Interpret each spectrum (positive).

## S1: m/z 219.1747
83.0494	20	C5H7O+
93.0701	6	C7H9+
121.1016	100	C9H13+ loss of C6H10O
122.1049	11
219.1748	3	C15H23O+ (precursor)
Composition C15H23O+; not identified further. (p = 1.00).
Structure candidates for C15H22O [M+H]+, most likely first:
  Curlone, C=C1C=CC(C(C)CC(=O)C=C(C)C)CC1: 0.43
  something else: 0.57

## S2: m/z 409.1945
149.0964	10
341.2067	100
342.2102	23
No confident match or formula.

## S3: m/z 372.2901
57.0704	8	C4H9+
62.0605	100	C2H8NO+
67.0547	18	C5H7+
69.0703	9	C5H9+
79.0545	21	C6H7+
81.0702	24	C6H9+
91.0543	13	C7H7+
93.0700	27	C7H9+
95.0858	16	C7H11+
105.0701	15	C8H9+
107.0859	15	C8H11+
109.1014	8	C8H13+
117.0703	11	C9H9+
119.0859	21	C9H11+
121.1015	14	C9H13+
131.0858	23	C10H11+
133.1015	18	C10H13+
145.1016	19	C11H13+
147.1172	13	C11H15+
149.0964	17	C10H13O+
159.1171	16	C12H15+
161.1326	8	C12H17+
Lipid: NAE 22:6 (C24H37NO2, [M+H]+).

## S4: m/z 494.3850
98.9844	5
155.0107	10
165.0914	100	C10H13O2+
166.0947	11
289.2530	4
Likely formula C29H48O5 ([M+NH4]+, ion C29H52NO5+). Likely class: Prenol lipids. (p = 0.96).
Structure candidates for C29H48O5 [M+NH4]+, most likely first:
  Cc1c(C)c2c(c(C)c1O)CCC(C)(CCCC(C)CCCC(C)(O)CCCC(C)C(=O)O)O2 (in silico): 0.16
  something else: 0.84

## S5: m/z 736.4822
57.0705	11	C4H9+
59.0497	3
71.0860	21	C5H11+
85.1014	14	C6H13+
87.0443	40	C4H7O2+
89.0599	23	C4H9O2+
103.0392	100	C4H7O3+
121.0652	9	C8H9O+
131.0708	10	C6H11O3+
133.0864	15	C6H13O3+
147.0657	8	C6H11O4+
147.0810	6	C10H11O+
165.0914	3
175.0972	3
247.2060	12	C17H27O+
291.2324	14	C19H31O2+
Likely formula C37H66O13 ([M+NH4]+, ion C37H70NO13+). (p = 1.00).
Structure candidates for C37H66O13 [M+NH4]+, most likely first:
  CCCCCCCCCc1ccc(OCCOCCOCCOCCOCCOCCOCCOCCOCCOCCOCC(=O)O)cc1: 0.45
  CCC(C)CCC(CC)c1ccc(OCCOCCOCCOCCOCCOCCOCCOCCOCCOCCOCC(=O)O)cc1: 0.07
  something else: 0.48

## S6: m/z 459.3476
165.0914	100	C10H13O2+
166.0947	11
Composition C29H47O4+; not identified further. (p = 1.00).

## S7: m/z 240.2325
86.0967	8	C5H12N+
90.9767	1
95.0857	1	C7H11+
159.9694	2
240.2326	100	C15H30NO+ (precursor)
Composition C15H30NO+; not identified further. (p = 0.99).
Structure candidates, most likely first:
  1-piperidin-1-yldecan-1-one, CCCCCCCCCC(=O)N1CCCCC1 as [M+H]+: 0.08
  CC(C)C1CCC(C)(O)C([N+]2(C)CCCC2)C1 as [M]+ (in silico): 0.03
  something else: 0.89

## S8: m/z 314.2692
67.0547	30	C5H7+
69.0703	21	C5H9+
71.0859	13	C5H11+
81.0702	49	C6H9+
83.0858	15	C6H11+
86.0966	26
93.0701	14	C7H9+
95.0857	50	C7H11+
97.1014	18	C7H13+
107.0858	17	C8H11+
109.1015	33	C8H13+
121.1016	18	C9H13+
123.1172	17	C9H15+
125.0965	11	C8H13O+
132.1024	18
135.1173	22	C10H15+
147.1173	11	C11H15+
243.2112	11	C18H27+ loss of H9NO3
261.2218	26	C18H29O+ loss of 2 H2O + NH3
279.2323	100	C18H31O2+ loss of H2O + NH3
280.2357	22
297.2430	16	C18H33O3+ loss of NH3
Composition C18H36NO3+; not identified further. (p = 1.00).
